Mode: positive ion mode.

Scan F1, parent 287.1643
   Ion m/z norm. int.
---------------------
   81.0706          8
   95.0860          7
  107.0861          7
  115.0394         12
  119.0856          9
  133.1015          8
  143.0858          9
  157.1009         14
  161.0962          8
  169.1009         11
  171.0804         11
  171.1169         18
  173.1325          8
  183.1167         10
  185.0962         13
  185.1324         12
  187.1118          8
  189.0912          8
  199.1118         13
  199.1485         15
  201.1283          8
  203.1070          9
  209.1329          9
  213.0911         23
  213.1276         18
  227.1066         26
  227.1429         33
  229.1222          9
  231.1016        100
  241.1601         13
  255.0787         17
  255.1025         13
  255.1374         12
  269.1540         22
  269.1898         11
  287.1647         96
The ion is C18H23O3+. RT = 9.9 min.
Peaks: 287.1647 C18H23O3+ (precursor); 269.1540 C18H21O2+; 241.1601 C17H21O+; 231.1016 C14H15O3+; 229.1222 C15H17O2+; 227.1429 C16H19O+; 227.1066 C15H15O2+; 213.1276 C15H17O+; 213.0911 C14H13O2+; 209.1329 C16H17+; 203.1070 C13H15O2+; 201.1283 C14H17O+; 199.1485 C15H19+; 199.1118 C14H15O+; 189.0912 C12H13O2+; 187.1118 C13H15O+; 185.1324 C14H17+; 185.0962 C13H13O+; 183.1167 C14H15+; 173.1325 C13H17+; 171.1169 C13H15+; 171.0804 C12H11O+; 169.1009 C13H13+; 161.0962 C11H13O+; 157.1009 C12H13+; 143.0858 C11H11+; 133.1015 C10H13+; 119.0856 C9H11+; 115.0394 C5H7O3+; 107.0861 C8H11+; 95.0860 C7H11+; 81.0706 C6H9+

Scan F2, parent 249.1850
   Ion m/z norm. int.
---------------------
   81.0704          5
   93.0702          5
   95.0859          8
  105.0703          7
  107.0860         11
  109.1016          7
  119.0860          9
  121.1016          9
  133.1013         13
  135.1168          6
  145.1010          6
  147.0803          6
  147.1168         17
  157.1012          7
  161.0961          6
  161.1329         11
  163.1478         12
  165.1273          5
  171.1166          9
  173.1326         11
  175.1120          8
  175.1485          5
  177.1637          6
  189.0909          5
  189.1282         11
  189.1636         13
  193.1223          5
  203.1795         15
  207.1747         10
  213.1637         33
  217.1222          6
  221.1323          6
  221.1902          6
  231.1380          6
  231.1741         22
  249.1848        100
The ion is C16H25O2+. RT = 9.9 min.
Peaks: 249.1848 C16H25O2+ (precursor); 231.1741 C16H23O+; 221.1902 C15H25O+; 213.1637 C16H21+; 207.1747 C14H23O+; 203.1795 C15H23+; 193.1223 C12H17O2+; 189.1636 C14H21+; 189.1282 C13H17O+; 177.1637 C13H21+; 175.1485 C13H19+; 175.1120 C12H15O+; 173.1326 C13H17+; 171.1166 C13H15+; 165.1273 C11H17O+; 163.1478 C12H19+; 161.1329 C12H17+; 161.0961 C11H13O+; 147.1168 C11H15+; 147.0803 C10H11O+; 145.1010 C11H13+; 135.1168 C10H15+; 133.1013 C10H13+; 121.1016 C9H13+; 119.0860 C9H11+; 109.1016 C8H13+; 107.0860 C8H11+; 105.0703 C8H9+; 95.0859 C7H11+; 93.0702 C7H9+; 81.0704 C6H9+

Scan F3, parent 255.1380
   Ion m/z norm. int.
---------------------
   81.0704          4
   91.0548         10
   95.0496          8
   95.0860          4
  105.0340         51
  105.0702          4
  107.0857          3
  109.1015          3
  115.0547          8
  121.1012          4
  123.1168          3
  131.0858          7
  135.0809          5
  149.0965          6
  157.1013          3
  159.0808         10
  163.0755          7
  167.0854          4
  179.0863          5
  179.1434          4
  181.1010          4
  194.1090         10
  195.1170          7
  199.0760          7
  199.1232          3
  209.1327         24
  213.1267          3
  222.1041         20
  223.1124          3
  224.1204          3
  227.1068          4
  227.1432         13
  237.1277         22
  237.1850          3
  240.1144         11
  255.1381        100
The ion is C17H19O2+. RT = 9.9 min.
Peaks: 255.1381 C17H19O2+ (precursor); 240.1144 C16H16O2+•; 237.1277 C17H17O+; 227.1432 C16H19O+; 227.1068 C15H15O2+; 223.1124 C16H15O+; 222.1041 C16H14O+•; 209.1327 C16H17+; 199.0760 C13H11O2+; 195.1170 C15H15+; 194.1090 C15H14+•; 181.1010 C14H13+; 179.0863 C14H11+; 167.0854 C13H11+; 163.0755 C10H11O2+; 159.0808 C11H11O+; 157.1013 C12H13+; 149.0965 C10H13O+; 135.0809 C9H11O+; 131.0858 C10H11+; 123.1168 C9H15+; 121.1012 C9H13+; 115.0547 C9H7+; 109.1015 C8H13+; 107.0857 C8H11+; 105.0702 C8H9+; 105.0340 C7H5O+; 95.0860 C7H11+; 95.0496 C6H7O+; 91.0548 C7H7+; 81.0704 C6H9+

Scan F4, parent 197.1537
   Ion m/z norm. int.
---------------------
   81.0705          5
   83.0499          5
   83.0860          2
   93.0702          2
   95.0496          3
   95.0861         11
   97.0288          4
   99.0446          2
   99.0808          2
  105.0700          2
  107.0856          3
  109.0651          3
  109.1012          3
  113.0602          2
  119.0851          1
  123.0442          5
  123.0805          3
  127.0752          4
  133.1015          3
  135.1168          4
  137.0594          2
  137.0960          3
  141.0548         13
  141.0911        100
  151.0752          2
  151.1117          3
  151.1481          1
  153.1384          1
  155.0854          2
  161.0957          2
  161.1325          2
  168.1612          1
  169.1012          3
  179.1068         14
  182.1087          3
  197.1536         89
The ion is C12H21O2+. RT = 9.9 min.
Peaks: 197.1536 C12H21O2+ (precursor); 141.0911 C8H13O2+; 95.0861 C7H11+; 83.0499 C5H7O+; 81.0705 C6H9+

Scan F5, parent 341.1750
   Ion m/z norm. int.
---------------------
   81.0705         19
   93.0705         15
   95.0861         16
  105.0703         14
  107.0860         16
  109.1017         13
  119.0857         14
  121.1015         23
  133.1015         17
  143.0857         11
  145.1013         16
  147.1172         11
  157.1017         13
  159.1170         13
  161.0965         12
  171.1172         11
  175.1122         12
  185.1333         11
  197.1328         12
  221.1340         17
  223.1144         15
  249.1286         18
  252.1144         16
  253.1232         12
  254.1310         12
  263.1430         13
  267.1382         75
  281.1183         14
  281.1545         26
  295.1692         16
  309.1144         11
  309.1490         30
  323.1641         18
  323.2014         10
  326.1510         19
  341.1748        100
The ion is C21H25O4+. RT = 9.9 min.
Peaks: 341.1748 C21H25O4+ (precursor); 323.1641 C21H23O3+; 309.1490 C20H21O3+; 295.1692 C20H23O2+; 281.1545 C19H21O2+; 281.1183 C18H17O3+; 267.1382 C18H19O2+; 263.1430 C19H19O+; 254.1310 C17H18O2+•; 253.1232 C17H17O2+; 252.1144 C17H16O2+•; 249.1286 C18H17O+; 221.1340 C17H17+; 197.1328 C15H17+; 185.1333 C14H17+; 175.1122 C12H15O+; 171.1172 C13H15+; 161.0965 C11H13O+; 159.1170 C12H15+; 157.1017 C12H13+; 147.1172 C11H15+; 145.1013 C11H13+; 143.0857 C11H11+; 133.1015 C10H13+; 121.1015 C9H13+; 119.0857 C9H11+; 109.1017 C8H13+; 107.0860 C8H11+; 105.0703 C8H9+; 95.0861 C7H11+; 93.0705 C7H9+; 81.0705 C6H9+

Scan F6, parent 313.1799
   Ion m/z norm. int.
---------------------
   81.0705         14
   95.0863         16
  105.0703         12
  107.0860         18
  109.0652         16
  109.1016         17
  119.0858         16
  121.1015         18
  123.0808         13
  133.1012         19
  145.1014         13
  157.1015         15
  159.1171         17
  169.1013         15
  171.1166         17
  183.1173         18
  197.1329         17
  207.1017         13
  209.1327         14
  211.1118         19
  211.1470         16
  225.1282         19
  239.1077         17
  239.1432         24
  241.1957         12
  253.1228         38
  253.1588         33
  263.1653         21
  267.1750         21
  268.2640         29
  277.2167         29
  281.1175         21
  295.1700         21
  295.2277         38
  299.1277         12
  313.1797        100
The ion is C20H25O3+. RT = 9.9 min.
Peaks: 313.1797 C20H25O3+ (precursor); 295.1700 C20H23O2+; 267.1750 C19H23O+; 263.1653 C16H23O3+; 253.1588 C18H21O+; 253.1228 C17H17O2+; 241.1957 C18H25+; 239.1432 C17H19O+; 239.1077 C16H15O2+; 225.1282 C16H17O+; 211.1118 C15H15O+; 209.1327 C16H17+; 207.1017 C12H15O3+; 197.1329 C15H17+; 183.1173 C14H15+; 171.1166 C13H15+; 169.1013 C13H13+; 159.1171 C12H15+; 157.1015 C12H13+; 145.1014 C11H13+; 133.1012 C10H13+; 123.0808 C8H11O+; 121.1015 C9H13+; 119.0858 C9H11+; 109.1016 C8H13+; 109.0652 C7H9O+; 107.0860 C8H11+; 105.0703 C8H9+; 95.0863 C7H11+; 81.0705 C6H9+

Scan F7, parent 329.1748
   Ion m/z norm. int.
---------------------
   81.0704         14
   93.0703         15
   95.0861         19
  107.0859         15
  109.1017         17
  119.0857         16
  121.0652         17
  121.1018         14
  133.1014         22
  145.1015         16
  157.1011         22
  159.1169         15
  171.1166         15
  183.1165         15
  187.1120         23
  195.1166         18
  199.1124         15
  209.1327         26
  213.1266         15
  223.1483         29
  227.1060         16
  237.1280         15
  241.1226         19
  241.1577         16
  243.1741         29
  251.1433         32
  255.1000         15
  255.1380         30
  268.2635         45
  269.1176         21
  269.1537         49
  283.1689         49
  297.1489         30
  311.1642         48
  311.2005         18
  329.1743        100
The ion is C20H25O4+. RT = 9.9 min.
Peaks: 329.1743 C20H25O4+ (precursor); 311.1642 C20H23O3+; 297.1489 C19H21O3+; 269.1537 C18H21O2+; 269.1176 C17H17O3+; 255.1380 C17H19O2+; 251.1433 C18H19O+; 243.1741 C17H23O+; 241.1226 C16H17O2+; 237.1280 C17H17O+; 223.1483 C17H19+; 209.1327 C16H17+; 199.1124 C14H15O+; 195.1166 C15H15+; 187.1120 C13H15O+; 183.1165 C14H15+; 171.1166 C13H15+; 159.1169 C12H15+; 157.1011 C12H13+; 145.1015 C11H13+; 133.1014 C10H13+; 121.1018 C9H13+; 121.0652 C8H9O+; 119.0857 C9H11+; 109.1017 C8H13+; 107.0859 C8H11+; 95.0861 C7H11+; 93.0703 C7H9+; 81.0704 C6H9+

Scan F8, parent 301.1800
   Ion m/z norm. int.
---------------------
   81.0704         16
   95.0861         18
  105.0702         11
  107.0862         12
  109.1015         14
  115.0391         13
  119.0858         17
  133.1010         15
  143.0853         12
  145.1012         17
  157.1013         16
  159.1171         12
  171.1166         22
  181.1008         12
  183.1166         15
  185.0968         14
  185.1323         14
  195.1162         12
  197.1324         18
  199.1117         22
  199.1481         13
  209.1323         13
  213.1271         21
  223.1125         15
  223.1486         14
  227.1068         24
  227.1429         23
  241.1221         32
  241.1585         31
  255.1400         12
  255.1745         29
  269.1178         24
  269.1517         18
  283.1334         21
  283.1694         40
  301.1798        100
The ion is C19H25O3+. RT = 10.0 min.
Peaks: 301.1798 C19H25O3+ (precursor); 283.1694 C19H23O2+; 255.1745 C18H23O+; 241.1585 C17H21O+; 241.1221 C16H17O2+; 227.1429 C16H19O+; 227.1068 C15H15O2+; 223.1486 C17H19+; 223.1125 C16H15O+; 213.1271 C15H17O+; 209.1323 C16H17+; 199.1481 C15H19+; 199.1117 C14H15O+; 197.1324 C15H17+; 185.1323 C14H17+; 185.0968 C13H13O+; 183.1166 C14H15+; 181.1008 C14H13+; 171.1166 C13H15+; 159.1171 C12H15+; 157.1013 C12H13+; 145.1012 C11H13+; 143.0853 C11H11+; 133.1010 C10H13+; 119.0858 C9H11+; 115.0391 C5H7O3+; 109.1015 C8H13+; 107.0862 C8H11+; 105.0702 C8H9+; 95.0861 C7H11+; 81.0704 C6H9+

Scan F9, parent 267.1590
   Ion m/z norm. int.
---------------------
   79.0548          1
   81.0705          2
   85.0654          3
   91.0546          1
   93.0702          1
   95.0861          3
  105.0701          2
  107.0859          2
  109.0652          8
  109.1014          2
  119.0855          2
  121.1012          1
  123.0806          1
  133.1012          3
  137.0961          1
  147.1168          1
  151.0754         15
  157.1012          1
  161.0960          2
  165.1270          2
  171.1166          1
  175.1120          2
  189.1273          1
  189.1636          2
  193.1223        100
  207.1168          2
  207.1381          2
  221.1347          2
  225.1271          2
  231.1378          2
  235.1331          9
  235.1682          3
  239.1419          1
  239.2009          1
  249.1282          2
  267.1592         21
Likely formula C15H22O4 ([M+H]+, ion C15H23O4+). RT = 10.1 min.
Peaks: 267.1592 C15H23O4+ (precursor); 235.1331 C14H19O3+; 193.1223 C12H17O2+; 151.0754 C9H11O2+; 109.0652 C7H9O+

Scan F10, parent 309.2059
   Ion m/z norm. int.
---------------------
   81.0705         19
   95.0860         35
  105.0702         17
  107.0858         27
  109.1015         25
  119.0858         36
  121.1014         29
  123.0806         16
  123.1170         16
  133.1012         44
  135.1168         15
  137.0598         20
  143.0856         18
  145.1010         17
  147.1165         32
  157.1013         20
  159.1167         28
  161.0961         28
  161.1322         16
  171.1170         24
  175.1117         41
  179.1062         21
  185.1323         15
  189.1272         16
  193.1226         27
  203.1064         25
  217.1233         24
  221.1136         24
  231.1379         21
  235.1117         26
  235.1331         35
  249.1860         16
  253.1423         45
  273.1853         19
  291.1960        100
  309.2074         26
The ion is C18H29O4+. RT = 10.1 min.
Peaks: 309.2074 C18H29O4+ (precursor); 291.1960 C18H27O3+; 273.1853 C18H25O2+; 249.1860 C16H25O2+; 235.1331 C14H19O3+; 231.1379 C15H19O2+; 193.1226 C12H17O2+; 189.1272 C13H17O+; 179.1062 C11H15O2+; 175.1117 C12H15O+; 161.1322 C12H17+; 161.0961 C11H13O+; 159.1167 C12H15+; 157.1013 C12H13+; 147.1165 C11H15+; 145.1010 C11H13+; 143.0856 C11H11+; 137.0598 C8H9O2+; 135.1168 C10H15+; 133.1012 C10H13+; 123.1170 C9H15+; 123.0806 C8H11O+; 121.1014 C9H13+; 119.0858 C9H11+; 109.1015 C8H13+; 107.0858 C8H11+; 105.0702 C8H9+; 95.0860 C7H11+; 81.0705 C6H9+

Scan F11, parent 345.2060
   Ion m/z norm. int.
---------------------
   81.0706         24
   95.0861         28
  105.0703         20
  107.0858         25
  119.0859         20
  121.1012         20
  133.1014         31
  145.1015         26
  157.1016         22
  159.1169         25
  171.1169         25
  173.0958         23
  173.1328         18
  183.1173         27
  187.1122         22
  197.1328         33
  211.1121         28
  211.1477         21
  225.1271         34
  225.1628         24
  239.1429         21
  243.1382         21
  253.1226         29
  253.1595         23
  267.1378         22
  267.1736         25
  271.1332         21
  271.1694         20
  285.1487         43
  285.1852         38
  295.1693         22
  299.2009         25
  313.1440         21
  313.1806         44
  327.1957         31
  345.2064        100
The ion is C21H29O4+. RT = 10.1 min.
Peaks: 345.2064 C21H29O4+ (precursor); 327.1957 C21H27O3+; 313.1806 C20H25O3+; 299.2009 C20H27O2+; 295.1693 C20H23O2+; 285.1852 C19H25O2+; 285.1487 C18H21O3+; 271.1694 C18H23O2+; 271.1332 C17H19O3+; 253.1595 C18H21O+; 243.1382 C16H19O2+; 239.1429 C17H19O+; 225.1271 C16H17O+; 211.1121 C15H15O+; 197.1328 C15H17+; 187.1122 C13H15O+; 183.1173 C14H15+; 173.1328 C13H17+; 173.0958 C12H13O+; 171.1169 C13H15+; 159.1169 C12H15+; 157.1016 C12H13+; 145.1015 C11H13+; 133.1014 C10H13+; 121.1012 C9H13+; 119.0859 C9H11+; 107.0858 C8H11+; 105.0703 C8H9+; 95.0861 C7H11+; 81.0706 C6H9+

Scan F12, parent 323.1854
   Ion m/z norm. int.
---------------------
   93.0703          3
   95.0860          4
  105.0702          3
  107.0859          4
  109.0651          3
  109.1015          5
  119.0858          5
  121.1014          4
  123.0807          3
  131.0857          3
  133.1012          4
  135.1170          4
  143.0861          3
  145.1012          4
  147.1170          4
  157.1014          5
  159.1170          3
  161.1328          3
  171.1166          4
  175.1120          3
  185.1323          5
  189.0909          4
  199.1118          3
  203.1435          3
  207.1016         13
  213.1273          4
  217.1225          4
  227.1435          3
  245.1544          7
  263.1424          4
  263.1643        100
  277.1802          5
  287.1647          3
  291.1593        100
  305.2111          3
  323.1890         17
Likely formula C18H26O5 ([M+H]+, ion C18H27O5+). RT = 10.1 min.
Peaks: 323.1890 C18H27O5+ (precursor); 291.1593 C17H23O4+; 277.1802 C17H25O3+; 263.1643 C16H23O3+; 245.1544 C16H21O2+; 207.1016 C12H15O3+; 189.0909 C12H13O2+; 185.1323 C14H17+; 171.1166 C13H15+; 157.1014 C12H13+; 135.1170 C10H15+; 133.1012 C10H13+; 119.0858 C9H11+; 109.1015 C8H13+; 95.0860 C7H11+

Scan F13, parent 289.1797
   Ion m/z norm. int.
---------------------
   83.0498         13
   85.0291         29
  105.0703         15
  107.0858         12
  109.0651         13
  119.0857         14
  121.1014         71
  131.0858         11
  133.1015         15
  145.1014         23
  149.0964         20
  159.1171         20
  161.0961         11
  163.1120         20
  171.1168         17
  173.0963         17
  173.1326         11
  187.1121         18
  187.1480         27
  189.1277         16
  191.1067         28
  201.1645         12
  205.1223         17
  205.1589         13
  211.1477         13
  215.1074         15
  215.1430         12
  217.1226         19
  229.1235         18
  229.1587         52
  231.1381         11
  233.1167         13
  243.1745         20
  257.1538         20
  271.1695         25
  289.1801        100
The ion is C18H25O3+. RT = 10.2 min.
Peaks: 289.1801 C18H25O3+ (precursor); 271.1695 C18H23O2+; 257.1538 C17H21O2+; 243.1745 C17H23O+; 231.1381 C15H19O2+; 229.1587 C16H21O+; 229.1235 C15H17O2+; 217.1226 C14H17O2+; 215.1430 C15H19O+; 215.1074 C14H15O2+; 205.1589 C14H21O+; 205.1223 C13H17O2+; 201.1645 C15H21+; 191.1067 C12H15O2+; 189.1277 C13H17O+; 187.1480 C14H19+; 187.1121 C13H15O+; 173.1326 C13H17+; 173.0963 C12H13O+; 171.1168 C13H15+; 163.1120 C11H15O+; 161.0961 C11H13O+; 159.1171 C12H15+; 149.0964 C10H13O+; 145.1014 C11H13+; 133.1015 C10H13+; 131.0858 C10H11+; 121.1014 C9H13+; 119.0857 C9H11+; 109.0651 C7H9O+; 107.0858 C8H11+; 105.0703 C8H9+; 85.0291 C4H5O2+; 83.0498 C5H7O+

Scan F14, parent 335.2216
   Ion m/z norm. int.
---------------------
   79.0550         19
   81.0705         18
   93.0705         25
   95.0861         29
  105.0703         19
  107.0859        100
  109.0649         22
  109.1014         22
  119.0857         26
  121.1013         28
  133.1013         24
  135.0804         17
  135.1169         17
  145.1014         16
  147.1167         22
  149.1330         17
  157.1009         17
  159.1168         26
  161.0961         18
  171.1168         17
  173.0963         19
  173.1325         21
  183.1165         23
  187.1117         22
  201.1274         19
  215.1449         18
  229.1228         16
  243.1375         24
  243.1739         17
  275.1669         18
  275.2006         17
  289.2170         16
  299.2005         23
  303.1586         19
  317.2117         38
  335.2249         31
Likely formula C20H30O4 ([M+H]+, ion C20H31O4+). RT = 10.2 min.
Peaks: 335.2249 C20H31O4+ (precursor); 317.2117 C20H29O3+; 299.2005 C20H27O2+; 289.2170 C19H29O2+; 275.2006 C18H27O2+; 201.1274 C14H17O+; 187.1117 C13H15O+; 183.1165 C14H15+; 173.1325 C13H17+; 173.0963 C12H13O+; 171.1168 C13H15+; 161.0961 C11H13O+; 159.1168 C12H15+; 157.1009 C12H13+; 149.1330 C11H17+; 147.1167 C11H15+; 145.1014 C11H13+; 135.1169 C10H15+; 135.0804 C9H11O+; 133.1013 C10H13+; 121.1013 C9H13+; 119.0857 C9H11+; 109.1014 C8H13+; 109.0649 C7H9O+; 107.0859 C8H11+; 105.0703 C8H9+; 95.0861 C7H11+; 93.0705 C7H9+; 81.0705 C6H9+; 79.0550 C6H7+

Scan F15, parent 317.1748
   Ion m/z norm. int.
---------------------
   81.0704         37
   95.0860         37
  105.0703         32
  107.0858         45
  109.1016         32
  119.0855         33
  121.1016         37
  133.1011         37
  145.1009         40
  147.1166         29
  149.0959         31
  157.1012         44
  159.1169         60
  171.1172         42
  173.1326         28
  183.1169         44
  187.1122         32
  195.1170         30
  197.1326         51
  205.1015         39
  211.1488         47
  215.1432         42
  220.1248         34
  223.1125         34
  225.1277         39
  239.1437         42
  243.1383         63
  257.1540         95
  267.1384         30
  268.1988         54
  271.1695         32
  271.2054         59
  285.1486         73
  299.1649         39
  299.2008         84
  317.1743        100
The ion is C19H25O4+. RT = 10.2 min.
Peaks: 317.1743 C19H25O4+ (precursor); 299.1649 C19H23O3+; 285.1486 C18H21O3+; 271.1695 C18H23O2+; 267.1384 C18H19O2+; 257.1540 C17H21O2+; 243.1383 C16H19O2+; 239.1437 C17H19O+; 225.1277 C16H17O+; 223.1125 C16H15O+; 220.1248 C17H16+•; 215.1432 C15H19O+; 211.1488 C16H19+; 205.1015 C16H13+; 197.1326 C15H17+; 195.1170 C15H15+; 187.1122 C13H15O+; 183.1169 C14H15+; 173.1326 C13H17+; 171.1172 C13H15+; 159.1169 C12H15+; 157.1012 C12H13+; 149.0959 C10H13O+; 147.1166 C11H15+; 145.1009 C11H13+; 133.1011 C10H13+; 121.1016 C9H13+; 119.0855 C9H11+; 109.1016 C8H13+; 107.0858 C8H11+; 105.0703 C8H9+; 95.0860 C7H11+; 81.0704 C6H9+

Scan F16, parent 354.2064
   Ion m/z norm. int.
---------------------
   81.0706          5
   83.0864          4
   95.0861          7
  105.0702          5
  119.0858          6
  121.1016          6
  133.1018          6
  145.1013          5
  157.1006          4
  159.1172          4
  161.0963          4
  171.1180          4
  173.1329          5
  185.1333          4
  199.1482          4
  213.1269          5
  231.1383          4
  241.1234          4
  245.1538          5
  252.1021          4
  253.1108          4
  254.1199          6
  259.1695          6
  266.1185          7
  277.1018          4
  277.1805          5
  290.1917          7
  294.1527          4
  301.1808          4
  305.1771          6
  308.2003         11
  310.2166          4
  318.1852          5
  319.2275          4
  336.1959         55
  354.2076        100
The ion is C22H28NO3+. RT = 10.2 min.
Peaks: 354.2076 C22H28NO3+ (precursor); 336.1959 C22H26NO2+; 318.1852 C22H24NO+; 310.2166 C21H28NO+; 301.1808 C19H25O3+; 290.1917 C21H24N+; 277.1805 C17H25O3+; 266.1185 C17H16NO2+; 259.1695 C17H23O2+; 252.1021 C16H14NO2+; 245.1538 C16H21O2+; 241.1234 C16H17O2+; 231.1383 C15H19O2+; 199.1482 C15H19+; 185.1333 C14H17+; 173.1329 C13H17+; 171.1180 C13H15+; 161.0963 C11H13O+; 159.1172 C12H15+; 145.1013 C11H13+; 133.1018 C10H13+; 121.1016 C9H13+; 119.0858 C9H11+; 105.0702 C8H9+; 95.0861 C7H11+; 83.0864 C6H11+; 81.0706 C6H9+

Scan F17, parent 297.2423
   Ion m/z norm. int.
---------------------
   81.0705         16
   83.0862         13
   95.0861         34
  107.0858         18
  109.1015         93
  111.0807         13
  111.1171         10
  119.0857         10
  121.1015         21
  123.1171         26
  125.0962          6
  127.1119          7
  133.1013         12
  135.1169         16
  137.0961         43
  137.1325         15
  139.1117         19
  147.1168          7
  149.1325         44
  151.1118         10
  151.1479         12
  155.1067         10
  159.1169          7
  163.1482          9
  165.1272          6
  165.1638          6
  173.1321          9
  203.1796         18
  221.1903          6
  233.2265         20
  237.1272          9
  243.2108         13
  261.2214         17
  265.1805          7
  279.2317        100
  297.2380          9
Likely formula C18H32O3 ([M+H]+, ion C18H33O3+). RT = 10.2 min.
Peaks: 279.2317 C18H31O2+; 261.2214 C18H29O+; 243.2108 C18H27+; 233.2265 C17H29+; 221.1903 C15H25O+; 203.1796 C15H23+; 165.1638 C12H21+; 165.1272 C11H17O+; 163.1482 C12H19+; 159.1169 C12H15+; 155.1067 C9H15O2+; 151.1479 C11H19+; 151.1118 C10H15O+; 149.1325 C11H17+; 147.1168 C11H15+; 139.1117 C9H15O+; 137.1325 C10H17+; 137.0961 C9H13O+; 135.1169 C10H15+; 133.1013 C10H13+; 127.1119 C8H15O+; 125.0962 C8H13O+; 123.1171 C9H15+; 121.1015 C9H13+; 119.0857 C9H11+; 111.1171 C8H15+; 111.0807 C7H11O+; 109.1015 C8H13+; 107.0858 C8H11+; 95.0861 C7H11+; 83.0862 C6H11+; 81.0705 C6H9+

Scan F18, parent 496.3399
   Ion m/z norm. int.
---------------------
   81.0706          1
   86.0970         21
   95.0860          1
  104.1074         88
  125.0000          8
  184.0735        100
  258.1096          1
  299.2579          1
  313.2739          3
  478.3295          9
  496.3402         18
lysophosphatidylcholine; LPC 16:0; C24H50NO7P; [M+H]+. RT = 10.3 min.
Peaks: 496.3402 C24H51NO7P+ (precursor); 478.3295 C24H49NO6P+; 184.0735 C5H15NO4P+; 125.0000 C2H6O4P+; 104.1074 C5H14NO+; 86.0970 C5H12N+

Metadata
Source given for the study: environmental samples
MS platform: Q Exactive
Preparation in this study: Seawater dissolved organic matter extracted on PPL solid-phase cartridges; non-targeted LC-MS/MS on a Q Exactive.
Extract: PPL solid-phase extraction
Setting: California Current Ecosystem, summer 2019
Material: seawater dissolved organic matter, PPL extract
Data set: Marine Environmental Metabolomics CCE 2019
